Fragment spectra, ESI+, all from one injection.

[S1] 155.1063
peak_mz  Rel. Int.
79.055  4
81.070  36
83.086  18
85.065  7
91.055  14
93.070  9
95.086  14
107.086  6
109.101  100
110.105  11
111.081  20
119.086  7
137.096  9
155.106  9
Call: Ion formula C9H15O2+; adduct and structure open. Estimated probability 1.00. Retention time: 3.8 min.
Annotated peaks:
- 79.055: C6H7+ (loss of C3H8O2)
- 81.070: C6H9+ (loss of C3H6O2)
- 83.086: C6H11+ (loss of C3H4O2)
- 85.065: C5H9O+ (loss of C4H6O)
- 91.055: C7H7+ (loss of C2H8O2)
- 93.070: C7H9+ (loss of C2H6O2)
- 95.086: C7H11+ (loss of C2H4O2)
- 107.086: C8H11+ (loss of CH4O2)
- 109.101: C8H13+ (loss of CH2O2)
- 111.081: C7H11O+ (loss of C2H4O)
- 119.086: C9H11+ (loss of 2 H2O)
- 137.096: C9H13O+ (loss of H2O)
- 155.106: precursor

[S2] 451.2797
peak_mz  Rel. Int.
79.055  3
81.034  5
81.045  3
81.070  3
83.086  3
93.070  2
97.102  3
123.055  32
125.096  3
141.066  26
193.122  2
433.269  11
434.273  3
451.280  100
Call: The ion is best explained as C24H39N2O6+. Retention time: 3.8 min.
Annotated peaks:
- 79.055: C6H7+
- 81.034: C5H5O+
- 81.045: C4H5N2+
- 81.070: C6H9+
- 83.086: C6H11+
- 93.070: C7H9+
- 97.102: C7H13+
- 123.055: C6H7N2O+
- 141.066: C6H9N2O2+
- 193.122: C12H17O2+
- 433.269: C24H37N2O5+ (loss of H2O)
- 451.280: precursor

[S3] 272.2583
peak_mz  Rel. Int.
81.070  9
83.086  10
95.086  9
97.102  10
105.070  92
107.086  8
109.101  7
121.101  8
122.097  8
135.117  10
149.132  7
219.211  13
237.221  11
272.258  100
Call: Ion formula C16H34NO2+; adduct and structure open. Estimated probability 0.97. Retention time: 3.8 min.
Annotated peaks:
- 81.070: C6H9+
- 83.086: C6H11+
- 95.086: C7H11+
- 97.102: C7H13+
- 105.070: C8H9+
- 107.086: C8H11+
- 109.101: C8H13+
- 135.117: C10H15+
- 149.132: C11H17+
- 219.211: C16H27+ (loss of 2 H2O + NH3)
- 237.221: C16H29O+ (loss of H2O + NH3)
- 272.258: precursor

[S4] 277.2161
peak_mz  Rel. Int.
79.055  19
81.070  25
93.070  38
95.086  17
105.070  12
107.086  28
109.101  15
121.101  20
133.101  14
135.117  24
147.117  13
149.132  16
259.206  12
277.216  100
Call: Ion formula C18H29O2+; adduct and structure open. Estimated probability 1.00. Retention time: 3.8 min.
Annotated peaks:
- 79.055: C6H7+
- 81.070: C6H9+
- 93.070: C7H9+
- 95.086: C7H11+
- 105.070: C8H9+
- 107.086: C8H11+
- 109.101: C8H13+
- 135.117: C10H15+
- 147.117: C11H15+
- 149.132: C11H17+
- 259.206: C18H27O+ (loss of H2O)
- 277.216: precursor

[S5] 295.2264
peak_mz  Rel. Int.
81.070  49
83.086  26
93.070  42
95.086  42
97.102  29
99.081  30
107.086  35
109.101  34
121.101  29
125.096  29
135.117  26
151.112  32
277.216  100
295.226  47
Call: Ion formula C18H31O3+; adduct and structure open. Estimated probability 1.00. Retention time: 3.8 min.
Annotated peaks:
- 81.070: C6H9+
- 83.086: C6H11+
- 93.070: C7H9+
- 95.086: C7H11+
- 97.102: C7H13+
- 99.081: C6H11O+
- 107.086: C8H11+
- 109.101: C8H13+
- 135.117: C10H15+
- 151.112: C10H15O+
- 277.216: C18H29O2+ (loss of H2O)
- 295.226: precursor

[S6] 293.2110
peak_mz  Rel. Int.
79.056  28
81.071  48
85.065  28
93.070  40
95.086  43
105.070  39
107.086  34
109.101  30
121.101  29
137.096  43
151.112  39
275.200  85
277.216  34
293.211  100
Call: Ion formula C18H29O3+; adduct and structure open. Estimated probability 0.99. Retention time: 3.8 min.
Annotated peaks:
- 85.065: C5H9O+
- 93.070: C7H9+
- 95.086: C7H11+
- 105.070: C8H9+
- 107.086: C8H11+
- 109.101: C8H13+
- 137.096: C9H13O+
- 151.112: C10H15O+
- 275.200: C18H27O2+ (loss of H2O)
- 293.211: precursor

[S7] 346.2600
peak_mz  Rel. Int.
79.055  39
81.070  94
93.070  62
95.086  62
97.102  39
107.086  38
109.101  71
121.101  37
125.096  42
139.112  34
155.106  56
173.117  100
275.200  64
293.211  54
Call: C18H36NO5+; most likely C18H32O5 as [M+NH4]+. No structure assigned. Class: Fatty Acyls. Estimated probability 0.95. Retention time: 3.9 min.
Annotated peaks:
- 79.055: C6H7+
- 81.070: C6H9+
- 93.070: C7H9+
- 95.086: C7H11+
- 97.102: C7H13+
- 107.086: C8H11+
- 109.101: C8H13+
- 139.112: C9H15O+
- 155.106: C9H15O2+
- 173.117: C9H17O3+
- 275.200: C18H27O2+ (loss of H9NO3)
- 293.211: C18H29O3+ (loss of 2 H2O + NH3)

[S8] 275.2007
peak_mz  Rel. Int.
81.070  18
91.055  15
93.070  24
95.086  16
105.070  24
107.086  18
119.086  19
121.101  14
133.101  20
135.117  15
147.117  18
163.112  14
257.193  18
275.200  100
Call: Ion formula C18H27O2+; adduct and structure open. Estimated probability 1.00. Retention time: 3.9 min.
Annotated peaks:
- 81.070: C6H9+
- 91.055: C7H7+
- 93.070: C7H9+
- 95.086: C7H11+
- 105.070: C8H9+
- 107.086: C8H11+
- 119.086: C9H11+
- 135.117: C10H15+
- 147.117: C11H15+
- 163.112: C11H15O+
- 275.200: precursor

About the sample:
Organism listed for the study: Homo sapiens
Acquired on: Q Exactive
Preparation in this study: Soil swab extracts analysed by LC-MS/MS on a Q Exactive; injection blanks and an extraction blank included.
Health: post rupture
Treatment: corpse decomposition
Material: soil beneath corpse left hip
Time: 14 days since placement
Setting: pine forest
Project: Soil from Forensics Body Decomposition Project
Tags: Corpse, Swab, Decomposition
